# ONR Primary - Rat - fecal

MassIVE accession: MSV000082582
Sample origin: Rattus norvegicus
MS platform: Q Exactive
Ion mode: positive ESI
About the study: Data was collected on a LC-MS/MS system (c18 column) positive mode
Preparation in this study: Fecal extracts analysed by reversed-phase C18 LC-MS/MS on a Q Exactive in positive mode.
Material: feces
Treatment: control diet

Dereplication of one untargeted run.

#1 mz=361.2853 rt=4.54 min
- strong [above 30% of base peak]: 72.0812 [C4H10N+],344.2587 [C22H34NO2+ loss of NH3],361.2852 [C22H37N2O2+ (precursor)]
- medium [5-30%]: 67.0547 [C5H7+],81.0701 [C6H9+],95.0851 [C7H11+],127.9631,129.0699 [C10H9+],147.0804 [C10H11O+],163.0754 [C10H11O2+],171.1169 [C13H15+],175.0752 [C11H11O2+],175.1116 [C12H15O+],185.0968 [C13H13O+],194.1174 [C11H16NO2+],227.1799 [C17H23+],245.1903 [C17H25O+],246.9969,249.0027,273.1852 [C18H25O2+ loss of C4H12N2],290.2103 [C18H28NO2+ loss of C4H9N],296.0414
Interpretation: Ion formula C22H37N2O2+; adduct and structure open. Confidence 0.99.

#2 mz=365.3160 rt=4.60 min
- strong [above 30% of base peak]: 72.0811 [C4H10N+],348.2904 [C22H38NO2+ loss of NH3],365.3169 [C22H41N2O2+ (precursor)]
- medium [5-30%]: 70.0655 [C4H8N+],81.0701 [C6H9+],95.0856 [C7H11+],119.0851 [C9H11+],135.1163 [C10H15+],349.2939
- weak [below 5%]: 62.9011,68.9205,98.0069,105.0702 [C8H9+]
Interpretation: Ion formula C22H41N2O2+; adduct and structure open. Confidence 0.99.

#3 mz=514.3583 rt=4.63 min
- strong [above 30% of base peak]: 59.0496 [C3H7O+],131.0704 [C6H11O3+]
- medium [5-30%]: 75.0267,103.0756 [C5H11O2+],117.0912 [C6H13O2+],248.1556,512.0560
- weak [below 5%]: 78.9543,174.1555
Interpretation: C24H52NO10+; most likely C24H48O10 as [M+NH4]+. No structure assigned. Confidence 0.97.
Possible structures for C24H48O10 [M+NH4]+ (probability): CC(O)COC(C)COC(C)COC(C)COC(C)COC(C)COC(C)COC(C)C(=O)O (in silico): 0.16 | CC(O)COC(C)COC(C)COC(C)C(=O)OC(C)COC(C)COC(C)COC(C)CO: 0.08 | CC(O)COC(C)COC(C)COC(C)COC(C)COC(C)COC(C)COCCC(=O)O: 0.04 | none of these: 0.72

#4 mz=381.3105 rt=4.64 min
- strong [above 30% of base peak]: 381.3111 [C22H41N2O3+ (precursor)]
- medium [5-30%]: 72.0811 [C4H10N+],81.0701 [C6H9+],345.2913 [C22H37N2O+ loss of 2 H2O],346.2742 [C22H36NO2+ loss of H2O + NH3],363.3018 [C22H39N2O2+ loss of H2O],364.2859 [C22H38NO3+ loss of NH3]
- weak [below 5%]: 55.0547 [C4H7+],67.0548 [C5H7+],86.9046,95.0855 [C7H11+],98.0605 [C5H8NO+],109.1014 [C8H13+],127.9270,133.1020 [C10H13+],169.1009 [C13H13+],187.1117 [C13H15O+],229.1962,257.1906,328.2665,372.7171
Interpretation: Tentative composition C22H41N2O3+. Confidence 0.64.

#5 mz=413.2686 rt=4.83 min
- strong [above 30% of base peak]: 161.1328 [C12H17+],255.2111 [C19H27+]
- medium [5-30%]: 81.0702 [C6H9+],93.0703 [C7H9+],95.0857 [C7H11+],107.0855 [C8H11+],109.1018 [C8H13+],118.0862,119.0853 [C9H11+],121.1017 [C9H13+],133.1018 [C10H13+],135.1171 [C10H15+],141.0544 [C7H9O3+],145.1015 [C11H13+],147.1170 [C11H15+],149.1327 [C11H17+],159.1170 [C12H15+],173.1328 [C13H17+],175.1483 [C13H19+],256.2146,395.2561 [C26H35O3+ loss of H2O],413.2656 [C26H37O4+ (precursor)]
Interpretation: Ion formula C26H37O4+; adduct and structure open. Likely class: Steroids and steroid derivatives. Confidence 0.97.

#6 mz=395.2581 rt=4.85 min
- strong [above 30% of base peak]: 161.1329 [C12H17+],255.2109 [C19H27+],395.2581 [C26H35O3+ (precursor)]
- medium [5-30%]: 81.0702 [C6H9+],93.0700 [C7H9+],95.0858 [C7H11+],105.0697 [C8H9+],107.0857 [C8H11+],111.0081 [C5H3O3+],119.0859 [C9H11+],133.1013 [C10H13+],135.1170 [C10H15+],145.1009 [C11H13+],147.1170 [C11H15+],149.1330 [C11H17+],159.1171 [C12H15+],173.1323 [C13H17+],175.1483 [C13H19+],256.2151
- weak [below 5%]: 109.1015,121.1013 [C9H13+],141.0544 [C7H9O3+]
Interpretation: Precursor ion composition C26H35O3+; no structure assigned. May be an in-source fragment of 5.

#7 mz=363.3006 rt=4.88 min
- strong [above 30% of base peak]: 69.0703 [C5H9+],72.0812 [C4H10N+],292.2271 [C18H30NO2+ loss of C4H9N],346.2747 [C22H36NO2+ loss of NH3],363.3015 [C22H39N2O2+ (precursor)]
- medium [5-30%]: 83.0859 [C6H11+],135.0802 [C9H11O+],145.1013 [C11H13+],149.0963 [C10H13O+],151.0757 [C9H11O2+],163.0752 [C10H11O2+],165.0912 [C10H13O2+],175.1118 [C12H15O+],229.1942 [C17H25+],247.2055 [C17H27O+],257.1906,275.2000 [C18H27O2+ loss of C4H12N2],347.2793
- weak [below 5%]: 117.0701 [C9H9+],158.9643,163.1123 [C11H15O+],293.2302
Interpretation: C22H39N2O2+; most likely C22H38N2O2 as [M+H]+. No structure assigned. Confidence 0.80.

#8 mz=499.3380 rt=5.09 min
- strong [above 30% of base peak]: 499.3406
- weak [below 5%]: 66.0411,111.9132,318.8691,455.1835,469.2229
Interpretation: No confident match or formula.

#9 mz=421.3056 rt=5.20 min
- strong [above 30% of base peak]: 114.0914 [C6H12NO+],131.1181 [C6H15N2O+],255.1745,403.2959 [C24H39N2O3+ loss of H2O]
- medium [5-30%]: 70.0656 [C4H8N+],72.0812 [C4H10N+],81.0702 [C6H9+],95.0855 [C7H11+],109.1009 [C8H13+],112.0757 [C6H10NO+],133.1018 [C10H13+],147.0803 [C10H11O+],227.1792 [C17H23+],245.1902 [C17H25O+],263.0813,273.1847 [C18H25O2+],281.0912,309.0866,344.2570 [C22H34NO2+ loss of C2H7NO2],361.2848 [C22H37N2O2+ loss of C2H4O2],404.2999,421.3036 [C24H41N2O4+ (precursor)]
Interpretation: Tentative composition C24H41N2O4+. Confidence 0.59.

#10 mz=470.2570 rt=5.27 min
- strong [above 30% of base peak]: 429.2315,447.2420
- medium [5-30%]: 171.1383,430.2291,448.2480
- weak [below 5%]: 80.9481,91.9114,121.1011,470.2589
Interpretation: Unknown.

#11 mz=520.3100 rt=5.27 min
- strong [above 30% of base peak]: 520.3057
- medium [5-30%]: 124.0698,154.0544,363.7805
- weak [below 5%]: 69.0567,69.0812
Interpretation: No annotation.

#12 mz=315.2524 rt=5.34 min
- strong [above 30% of base peak]: 81.0700 [C6H9+],95.0855 [C7H11+],109.1012 [C8H13+],261.2208 [C18H29O+ loss of 3 H2O],279.2316 [C18H31O2+ loss of 2 H2O]
- medium [5-30%]: 67.0546 [C5H7+],69.0703 [C5H9+],71.0495 [C4H7O+],93.0704 [C7H9+],97.1016 [C7H13+],107.0856 [C8H11+],121.1011 [C9H13+],123.1170 [C9H15+],133.1017 [C10H13+],135.1166 [C10H15+],147.1173 [C11H15+],149.1326 [C11H17+],173.1329 [C13H17+],243.2111 [C18H27+ loss of H8O4],280.2349,297.2426 [C18H33O3+ loss of H2O]
- weak [below 5%]: 159.1173 [C12H15+]
Interpretation: Ion formula C18H35O4+; adduct and structure open. Confidence 1.00.

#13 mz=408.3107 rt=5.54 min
- strong [above 30% of base peak]: 355.2640 [C24H35O2+ loss of 2 H2O + NH3],373.2748 [C24H37O3+ loss of H2O + NH3]
- medium [5-30%]: 107.0858 [C8H11+],109.1305,114.0916,131.1183,145.1014 [C11H13+],183.1103,196.1288,241.7723,345.8612,356.2689
Interpretation: Ion formula C24H42NO4+; adduct and structure open. Likely class: Steroids and steroid derivatives. Confidence 1.00.

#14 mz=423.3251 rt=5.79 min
- strong [above 30% of base peak]: 81.0702 [C6H9+],95.0857 [C7H11+],105.0700 [C8H9+],107.0856 [C8H11+],109.1012 [C8H13+],119.0856 [C9H11+],121.1013 [C9H13+],133.1013 [C10H13+],145.1013 [C11H13+],147.1167 [C11H15+],149.1326 [C11H17+],159.1172 [C12H15+],161.1324 [C12H17+],173.1327 [C13H17+],175.1483 [C13H19+],177.1641 [C13H21+],187.1482 [C14H19+],189.1638 [C14H21+],201.1637 [C15H21+],203.1796 [C15H23+],233.1534 [C15H21O2+],423.3261 [C29H43O2+ (precursor)]
Interpretation: Ion formula C29H43O2+; adduct and structure open. Confidence 1.00.

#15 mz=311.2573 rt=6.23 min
- strong [above 30% of base peak]: 67.0546 [C5H7+],81.0702 [C6H9+],95.0857 [C7H11+],109.1014 [C8H13+],121.1013 [C9H13+],123.1170 [C9H15+],135.1168 [C10H15+],261.2211 [C18H29O+ loss of CH6O2],279.2320 [C18H31O2+ loss of CH4O]
- medium [5-30%]: 69.0702 [C5H9+],71.0496 [C4H7O+],83.0859 [C6H11+],85.0650 [C5H9O+],93.0699 [C7H9+],97.1012 [C7H13+],107.0855 [C8H11+],133.1018 [C10H13+],139.1119 [C9H15O+],147.1172 [C11H15+],161.1324 [C12H17+],243.2114 [C18H27+ loss of CH8O3],311.2577 [C19H35O3+ (precursor)]
Interpretation: Ion formula C19H35O3+; adduct and structure open. Confidence 1.00.

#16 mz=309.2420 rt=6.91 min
- strong [above 30% of base peak]: 277.2167 [C18H29O2+ loss of CH4O],309.2415 [C19H33O3+ (precursor)]
- medium [5-30%]: 67.0547 [C5H7+],71.0859 [C5H11+],81.0700 [C6H9+],82.0528,90.9766,93.0700 [C7H9+],95.0495 [C6H7O+],95.0856 [C7H11+],99.0804 [C6H11O+],109.1007 [C8H13+],121.1016 [C9H13+],135.1169 [C10H15+],137.0958 [C9H13O+],151.1120 [C10H15O+],278.2195
- weak [below 5%]: 60.0408,107.0858 [C8H11+],165.1284 [C11H17O+],201.1465,221.1534 [C14H21O2+ loss of C5H12O]
Interpretation: Ion formula C19H33O3+; adduct and structure open. Confidence 0.99.
